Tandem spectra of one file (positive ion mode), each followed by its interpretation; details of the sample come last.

Spectrum(title="F1", parentMz=255.1587, precursorCharge="1+", peak_mz=np.array([69.070,81.070,85.065,93.070,95.085,97.065,99.044,107.085,110.096,111.080,123.080,124.084,135.117,139.039,139.075,163.072,167.070,169.086,181.086,183.101,184.105,209.113,210.121,213.160,236.136,237.148,238.151]), intensity=np.array([5.2,4.5,4.7,5.3,6.8,31.9,6.8,4.4,14.5,4.1,62.7,4.6,7.2,5.0,16.3,6.4,19.3,6.8,4.6,100.0,6.8,7.1,10.6,4.1,10.2,44.6,4.4]), ion=["C5H9+","C6H9+","C5H9O+","C7H9+","C7H11+","C6H9O+","C5H7O2+","C8H11+","","C7H11O+","C8H11O+","","C10H15+","C7H7O3+","C8H11O2+","","C9H11O3+ loss of C5H12O","C9H13O3+ loss of C5H10O","C10H13O3+ loss of C4H10O","C10H15O3+ loss of C4H8O","","","","","","C14H21O3+ loss of H2O",""])
Interpretation: Composition C14H23O4+; not identified further. RT 4.2 min.

Spectrum(title="F2", parentMz=383.2573, precursorCharge="1+", peak_mz=np.array([67.054,81.070,93.070,95.085,105.070,107.085,109.101,119.085,121.101,133.101,135.117,145.101,147.116,157.101,159.116,161.132,171.116,173.132,185.132,187.148,189.127,197.132,199.148,201.127,201.163,211.148,213.163,214.167,217.122,235.132,335.236,337.251,347.236,365.247,366.251,383.257]), intensity=np.array([9.1,26.8,23.1,47.0,22.9,30.1,20.6,24.4,26.3,21.6,17.4,20.6,21.0,30.4,26.7,35.3,17.7,12.9,11.0,8.1,8.6,9.0,39.4,8.0,42.3,15.7,80.6,9.2,11.7,24.9,11.4,8.6,14.7,45.8,8.5,100.0]), ion=["C5H7+","C6H9+","C7H9+","C7H11+","C8H9+","C8H11+","C8H13+","C9H11+","C9H13+","C10H13+","C10H15+","C11H13+","C11H15+","C12H13+","C12H15+","C12H17+","C13H15+","C13H17+","C14H17+","C14H19+","C13H17O+","C15H17+","C15H19+","C14H17O+","C15H21+","C16H19+","C16H21+","","C14H17O2+","","","","C25H31O+ loss of 2 H2O","C25H33O2+ loss of H2O","","C25H35O3+ precursor"])
Interpretation: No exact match. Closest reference: 9-acetyl-17-hydroxy-10,14-dimethyl-20-oxahexacyclo[11.9.0.0<2,10>.0<4,9>.0<14, 19>.0<19,21>]docosane, CC(=O)C12CCCCC1CC1C3CC4OC45CC(O)CCC5(C)C3CCC12C ([M+H-H2O]+ 369.2788), shifted by +13.9793 (+O -H2). That gives C25H35O3+. Most simply CH2 oxidized to a carbonyl, position undetermined. The scaffold is a hypothesis. RT 4.4 min.

Spectrum(title="F3", parentMz=417.2626, precursorCharge="1+", peak_mz=np.array([81.070,83.049,85.065,91.054,93.070,95.085,105.070,107.085,109.065,109.101,111.080,113.096,119.085,121.101,123.080,125.096,131.085,133.101,135.117,145.101,147.117,149.096,157.101,159.116,161.096,165.091,171.116,173.132,177.091,213.127,227.142,289.179,363.231,381.241,399.252,417.265]), intensity=np.array([30.2,17.2,28.7,17.4,100.0,46.3,19.8,31.5,11.8,14.1,29.1,33.0,25.3,28.2,12.6,11.0,12.5,23.4,11.0,17.7,15.6,13.5,16.4,29.9,11.4,11.4,16.5,11.9,12.9,12.6,12.2,21.0,12.5,43.8,43.0,28.9]), ion=["C6H9+","C5H7O+","C5H9O+","C7H7+","C7H9+","C7H11+","C8H9+","C8H11+","C7H9O+","C8H13+","C7H11O+","C7H13O+","C9H11+","C9H13+","C8H11O+","C8H13O+","C10H11+","C10H13+","C10H15+","C11H13+","C11H15+","C10H13O+","C12H13+","C12H15+","C11H13O+","C10H13O2+","C13H15+","C13H17+","C11H13O2+","C15H17O+","C16H19O+","C18H25O3+","C25H31O2+ loss of 3 H2O","C25H33O3+ loss of 2 H2O","C25H35O4+ loss of H2O","C25H37O5+ precursor"])
Interpretation: Composition C25H37O5+; not identified further. RT 4.4 min.

Spectrum(title="F4", parentMz=235.1325, precursorCharge="1+", peak_mz=np.array([93.070,105.070,119.085,121.101,133.101,161.132,162.135,175.075,179.143,189.091,189.127,217.087,217.122,235.132]), intensity=np.array([5.7,11.5,18.1,6.2,6.8,100.0,7.9,4.1,5.4,5.1,10.3,10.7,35.8,86.0]), ion=["","C8H9+","C9H11+","C9H13+","C10H13+","C12H17+ loss of C2H2O3","","C11H11O2+ loss of C3H8O","","C12H13O2+ loss of C2H6O","C13H17O+ loss of CH2O2","","C14H17O2+ loss of H2O","C14H19O3+ precursor"])
Interpretation: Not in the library, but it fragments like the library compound (CC(C(=O)O)=C1C=CC2(C)CCC(=O)C(C)C2C1=O) offset by -27.9949 = -CO. Likely C14H18O3, observed as [M+H]+. Treat the relationship as a lead only. May be an in-source fragment of F2. RT 4.4 min.

Spectrum(title="F5", parentMz=233.1167, precursorCharge="1+", peak_mz=np.array([83.049,105.070,121.064,139.039,142.077,145.101,155.085,159.080,173.096,174.104,177.091,177.127,187.111,190.099,201.091,205.086,205.122,233.117]), intensity=np.array([40.4,5.5,4.8,100.0,5.2,18.7,6.8,4.2,12.1,5.9,4.0,5.8,5.1,7.0,4.2,9.0,29.8,98.7]), ion=["C5H7O+","C8H9+","C8H9O+","C7H7O3+ loss of C7H10","","C11H13+ loss of C3H4O3","C12H11+ loss of C2H6O3","C11H11O+ loss of C3H6O2","C12H13O+ loss of C2H4O2","","C11H13O2+ loss of C3H4O","C12H17O+ loss of C2O2","C13H15O+ loss of CH2O2","","C13H13O2+ loss of CH4O","C12H13O3+ loss of C2H4","C13H17O2+ loss of CO","C14H17O3+ precursor"])
Interpretation: Composition C14H17O3+; not identified further. RT 4.2 min.

Spectrum(title="F6", parentMz=529.2062, precursorCharge="1+", peak_mz=np.array([83.049,135.044,139.039,191.106,203.106,219.101,247.096,265.106,266.110,403.208]), intensity=np.array([7.6,4.3,48.5,5.9,51.9,6.3,27.1,100.0,7.4,15.1]), ion=["C5H7O+","C8H7O2+","C7H7O3+","C12H15O2+","C13H15O2+","C13H15O3+","C14H15O4+","C14H17O5+","",""])
Interpretation: Composition C28H33O10+; not identified further. RT 4.3 min.

Spectrum(title="F7", parentMz=362.1586, precursorCharge="1+", peak_mz=np.array([95.049,103.054,107.049,120.081,130.065,131.049,132.081,137.060,150.091,154.086,163.072,176.070,177.088,178.086,207.099,229.073,230.080,232.096,238.122,244.096,256.133,260.091,269.135,274.143,284.127,290.102,298.143,302.102,302.137,316.153,320.148,321.151,326.138,334.164,344.148,362.159]), intensity=np.array([12.1,12.0,10.8,11.2,11.0,25.7,9.9,10.6,10.8,11.0,40.3,16.5,24.3,9.8,25.2,14.4,9.3,10.3,10.8,32.3,28.5,14.2,9.1,20.7,20.1,19.5,76.5,9.5,50.3,63.5,100.0,11.0,11.9,15.0,72.9,56.9]), ion=["C6H7O+","C8H7+","C7H7O+","C8H10N+","C9H8N+","C9H7O+","C9H10N+","C8H9O2+","C9H12NO+","C8H12NO2+","","C10H10NO2+","","C10H12NO2+","","C13H11NO3+•","C13H12NO3+","C13H14NO3+","C16H16NO+","C14H14NO3+","C16H18NO2+","C14H14NO4+","","C16H20NO3+ loss of C3H4O3","C17H18NO3+ loss of C2H6O3","C15H16NO5+ loss of C4H8O","C18H20NO3+ loss of CH2O2 + H2O","C16H16NO5+ loss of C3H8O","C17H20NO4+ loss of C2H4O2","C18H22NO4+ loss of CH2O2","C17H22NO5+ loss of C2H2O","","C19H20NO4+ loss of 2 H2O","C18H24NO5+ loss of CO","C19H22NO5+ loss of H2O","C19H24NO6+ precursor"])
Interpretation: Ion C19H24NO6+, likely [M+H]+ of C19H23NO6; structure open. RT 4.2 min.

Spectrum(title="F8", parentMz=247.0962, precursorCharge="1+", peak_mz=np.array([83.049,135.044,139.039,203.106,219.101,247.096]), intensity=np.array([25.2,29.0,100.0,5.9,4.6,55.3]), ion=["C5H7O+","C8H7O2+","C7H7O3+","C13H15O2+ loss of CO2","C13H15O3+ loss of CO","C14H15O4+ precursor"])
Interpretation: Composition C14H15O4+; not identified further. RT 4.2 min.
Ranked candidates: COc1cc(-c2c(C)cccc2O)oc(=O)c1C as [M+H]+ (in silico), p=0.07 | Infectopyrone, COc1cc(C(C)=CC(C)=CC(=O)O)oc(=O)c1C as [M+H-H2O]+, p=0.06 | COc1cc(=O)oc(C=CC=CC=CC=O)c1C as [M+H]+ (in silico), p=0.03 | not listed, p=0.84

Spectrum(title="F9", parentMz=249.1116, precursorCharge="1+", peak_mz=np.array([81.070,83.049,105.070,109.065,119.085,133.101,137.059,139.039,139.075,141.054,143.085,145.101,147.080,161.096,165.091,167.070,171.080,173.096,175.075,175.111,177.127,179.106,188.083,189.091,190.098,193.122,203.106,205.086,205.122,207.101,217.085,221.117,231.101,249.111]), intensity=np.array([6.3,44.8,7.2,15.4,6.4,8.1,17.7,100.0,11.5,9.8,9.7,12.5,7.1,17.5,7.5,6.8,10.9,16.7,5.0,9.1,4.8,7.1,4.5,17.1,6.6,6.4,18.2,4.4,27.9,9.5,5.4,22.1,23.8,82.5]), ion=["C6H9+","C5H7O+","C8H9+","C7H9O+","C9H11+","C10H13+","C8H9O2+","C7H7O3+","C8H11O2+","C7H9O3+","C11H11+","C11H13+","C10H11O+","C11H13O+ loss of C3H4O3","C10H13O2+ loss of C4H4O2","C9H11O3+ loss of C5H6O","C12H11O+ loss of C2H6O3","C12H13O+ loss of C2H4O3","C11H11O2+ loss of C3H6O2","C12H15O+ loss of C2H2O3","C12H17O+ loss of C2O3","C11H15O2+ loss of C3H2O2","","C12H13O2+ loss of C2H4O2","","C12H17O2+ loss of C2O2","C13H15O2+ loss of CH2O2","C12H13O3+ loss of C2H4O","C13H17O2+ loss of CO2","C12H15O3+ loss of C2H2O","C13H13O3+ loss of CH4O","C13H17O3+ loss of CO","C14H15O3+ loss of H2O","C14H17O4+ precursor"])
Interpretation: Composition C14H17O4+; not identified further. RT 4.4 min.

Spectrum(title="F10", parentMz=321.1804, precursorCharge="1+", peak_mz=np.array([86.096,120.081,128.107,129.110,156.102,166.086,167.089,231.065]), intensity=np.array([48.3,80.4,100.0,4.3,19.8,78.2,4.2,4.2]), ion=["","C8H10N+","C7H14NO+","","","C9H12NO2+","",""])
Interpretation: Level 3: related to the [M+H]+ ion of Valylphenylalanine, CC(C)C(N)C(=O)NC(Cc1ccccc1)C(=O)O, with +C3H4O (+56.0262 Da). That gives C17H24N2O4 ([M+H]+). The link is tentative. RT 4.2 min.

Spectrum(title="F11", parentMz=334.1279, precursorCharge="1+", peak_mz=np.array([71.049,81.033,81.070,95.049,95.085,99.044,109.065,109.101,118.065,132.044,134.060,134.096,141.054,144.080,146.060,158.974,160.075,162.055,162.091,163.073,171.065,172.075,178.050,180.101,190.086,200.070,218.081,219.084,236.091,270.042,271.044,288.052,293.058,294.060,311.068,334.128]), intensity=np.array([9.7,20.8,6.5,14.9,6.4,45.9,5.8,6.4,5.6,7.8,9.1,8.9,6.5,6.6,21.9,7.1,8.6,17.0,12.1,7.2,16.8,29.4,12.3,8.4,27.6,44.3,100.0,9.7,5.8,49.4,6.3,55.0,68.9,6.5,17.0,11.5]), ion=["C4H7O+","C5H5O+","C6H9+","C6H7O+","C7H11+","C5H7O2+","C7H9O+","C8H13+","C8H8N+","C8H6NO+","C8H8NO+","C9H12N+","C7H9O3+","C10H10N+","C9H8NO+","","C10H10NO+","C9H8NO2+","C10H12NO+","","C8H11O4+","C11H10NO+","C9H8NO3+","C10H14NO2+","C11H12NO2+","C12H10NO2+","C12H12NO3+","","C12H14NO4+ loss of C5H6O2","","","","","","","C17H20NO6+ precursor"])
Interpretation: Composition C17H20NO6+; not identified further. RT 4.5 min.

Spectrum(title="F12", parentMz=620.3622, precursorCharge="1+", peak_mz=np.array([86.096,184.133,197.090,212.128,250.152,296.157,304.199,319.199,332.195,346.209,347.195,364.219,365.201,378.236,409.242,417.247,418.267,419.225,446.260,464.270,487.325,506.294,507.297,516.280,531.315,534.288,545.334,620.361]), intensity=np.array([1.2,0.6,0.9,1.4,0.6,3.4,1.2,3.9,0.6,1.1,0.6,1.6,1.0,2.3,1.0,0.8,5.7,0.8,0.6,1.0,0.8,15.0,2.1,0.9,1.9,2.0,0.9,100.0]), ion=["C5H12N+","C10H18NO2+","C7H14N2NaO3+","C11H18NO3+","C11H21N3NaO2+","C12H23N3NaO4+","C15H27N3NaO2+","C16H28N2NaO3+","C16H27N3NaO3+","","","","","","C18H34N4NaO5+","","","C19H32N4NaO5+","","","","C23H41N5NaO6+","","","","C24H41N5NaO7+ loss of C5H10O","C29H45N4O6+ loss of H6NNaO2","C29H51N5NaO8+ precursor"])
Interpretation: Ion C29H51N5NaO8+, likely [M+Na]+ of C29H51N5O8; structure open. RT 4.3 min.

Spectrum(title="F13", parentMz=371.1115, precursorCharge="1+", peak_mz=np.array([57.034,97.028,97.065,129.054,199.039,200.046,201.054,202.057,208.079,213.054,215.070,217.049,225.054,226.089,227.070,229.049,236.074,237.054,239.070,251.070,253.049,255.064,257.080,267.065,269.080,271.059,279.064,295.059,297.075,298.079,307.096,311.090,325.106,353.102,353.152,371.111]), intensity=np.array([7.9,1.5,1.1,0.8,5.5,7.4,18.1,1.4,2.2,3.2,0.7,2.0,1.0,3.6,1.0,5.3,1.8,3.2,1.2,2.5,1.1,2.5,1.3,1.0,5.2,2.7,1.3,0.9,7.0,1.0,0.9,0.8,0.8,1.1,2.5,100.0]), ion=["C3H5O+","C5H5O2+","C6H9O+","C6H9O3+","C12H7O3+","C12H8O3+•","C12H9O3+","","","C13H9O3+","C13H11O3+","C12H9O4+","C14H9O3+","","C14H11O3+","C13H9O4+","","C15H9O3+","C15H11O3+","C16H11O3+","C15H9O4+","C15H11O4+","C15H13O4+","C16H11O4+","C16H13O4+","C15H11O5+","C17H11O4+ loss of C3H8O3","C17H11O5+ loss of C3H8O2","C17H13O5+ loss of C3H6O2","","C19H15O4+ loss of CH2O2 + H2O","C18H15O5+ loss of C2H4O2","C19H17O5+ loss of CH2O2","C20H17O6+ loss of H2O","","C20H19O7+ precursor"])
Interpretation: Ion C20H19O7+, likely [M+H]+ of C20H18O7; structure open. RT 4.4 min.

Spectrum(title="F14", parentMz=475.2659, precursorCharge="1+", peak_mz=np.array([71.049,111.080,123.080,178.096,191.068,192.075,301.141,302.147,316.155,319.151,320.158,439.240,457.255,458.258,475.265]), intensity=np.array([3.2,3.7,2.7,5.6,25.9,12.3,5.2,3.7,4.4,4.0,2.5,3.2,58.4,10.4,100.0]), ion=["C4H7O+","C7H11O+","C8H11O+","","C9H12NaO3+","","C16H22NaO4+","","","C16H24NaO5+","","","C25H38NaO6+ loss of H2O","","C25H40NaO7+ precursor"])
Interpretation: Ion C25H40NaO7+, likely [M+Na]+ of C25H40O7; structure open. RT 4.3 min.

Spectrum(title="F15", parentMz=424.2793, precursorCharge="1+", peak_mz=np.array([70.065,86.096,93.070,184.133,212.128,213.131,311.196,407.256,424.280]), intensity=np.array([22.0,100.0,4.2,41.6,57.9,4.1,6.4,4.3,14.8]), ion=["C4H8N+","C5H12N+","C7H9+","C10H18NO2+","C11H18NO3+","","C16H27N2O4+","","C22H38N3O5+ precursor"])
Interpretation: Ion C22H38N3O5+, likely [M+H]+ of C22H37N3O5; structure open. RT 4.4 min.

Spectrum(title="F16", parentMz=523.3478, precursorCharge="1+", peak_mz=np.array([58.065,70.065,86.096,100.112,168.102,184.133,212.128,213.131,297.217,325.211,382.269,410.263,438.295,523.348]), intensity=np.array([6.6,23.0,100.0,5.8,41.0,47.2,88.7,5.6,5.4,11.9,5.3,5.6,35.4,35.2]), ion=["C3H8N+","C4H8N+","C5H12N+","C6H14N+","C9H14NO2+","C10H18NO2+","C11H18NO3+","","C16H29N2O3+","C17H29N2O4+","C20H36N3O4+","C21H36N3O5+","C23H40N3O5+ loss of C4H7NO","C27H47N4O6+ precursor"])
Interpretation: Ion C27H47N4O6+, likely [M+H]+ of C27H46N4O6; structure open. RT 4.4 min.

Spectrum(title="F17", parentMz=634.3764, precursorCharge="1+", peak_mz=np.array([70.065,86.096,184.133,197.089,212.128,221.125,249.157,251.136,264.168,310.173,319.198,346.207,362.204,365.204,378.235,416.287,423.256,460.277,520.309,521.312,545.330,548.305,562.352,634.376]), intensity=np.array([0.9,3.5,1.6,1.6,2.1,0.8,0.7,0.9,0.9,5.3,3.1,0.5,0.8,1.9,3.7,1.0,0.9,1.8,10.8,1.4,1.0,2.2,0.6,100.0]), ion=["C4H8N+","C5H12N+","C10H18NO2+","C7H14N2NaO3+","C11H18NO3+","C10H18N2NaO2+","C12H22N2NaO2+","C11H20N2NaO3+","C12H23N3NaO2+","C13H25N3NaO4+","","C14H28N5O5+","","","","","C19H36N4NaO5+","","C24H43N5NaO6+","","C27H46N4NaO6+ loss of C3H7NO2","","","C30H53N5NaO8+ precursor"])
Interpretation: Ion C30H53N5NaO8+, likely [M+Na]+ of C30H53N5O8; structure open. Likely class: Peptidomimetics. RT 4.4 min.

Spectrum(title="F18", parentMz=349.1636, precursorCharge="1+", peak_mz=np.array([81.070,95.085,99.044,107.085,111.080,119.085,121.101,137.060,145.101,151.039,161.096,163.072,163.111,177.089,179.106,181.122,187.075,191.070,191.106,201.091,205.086,217.085,218.080,225.109,271.132,277.121,285.148,289.144,295.132,313.143,314.146,331.153,331.188,331.226,332.157,349.163]), intensity=np.array([10.4,7.9,10.1,9.4,9.6,9.6,18.6,8.5,11.8,50.7,22.8,27.3,15.7,9.2,12.6,12.6,9.0,8.4,15.0,8.9,8.7,35.5,12.1,7.9,20.8,8.1,9.6,8.0,24.1,81.0,9.1,92.9,11.6,11.9,11.2,100.0]), ion=["C6H9+","C7H11+","C5H7O2+","C8H11+","C7H11O+","C9H11+","C9H13+","C8H9O2+","C11H13+","C8H7O3+","C11H13O+","","C11H15O+","","C11H15O2+","C11H17O2+","C12H11O2+","C11H11O3+","C12H15O2+","C13H13O2+","C12H13O3+","C13H13O3+","","","C17H19O3+ loss of C2H6O3","C19H17O2+ loss of H8O4","C18H21O3+ loss of CH2O2 + H2O","C17H21O4+ loss of C2H4O2","C19H19O3+ loss of 3 H2O","C19H21O4+ loss of 2 H2O","","C19H23O5+ loss of H2O","","","","C19H25O6+ precursor"])
Interpretation: Ion C19H25O6+, likely [M+H]+ of C19H24O6; structure open. RT 4.2 min.

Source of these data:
Organism or sample type: Alternaria
Mass spectrometer: Q Exactive
Study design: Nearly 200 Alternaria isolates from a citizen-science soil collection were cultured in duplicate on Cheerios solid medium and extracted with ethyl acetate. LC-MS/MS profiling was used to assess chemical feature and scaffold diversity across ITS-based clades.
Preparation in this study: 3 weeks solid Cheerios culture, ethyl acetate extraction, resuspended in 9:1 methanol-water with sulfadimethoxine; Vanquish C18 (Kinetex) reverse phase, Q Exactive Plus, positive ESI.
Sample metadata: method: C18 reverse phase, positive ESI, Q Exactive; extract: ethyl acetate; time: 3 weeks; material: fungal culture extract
Data set: Chemical and Genetic Fungal Diversity
Keywords: LCMS, ALTERNARIA
MassIVE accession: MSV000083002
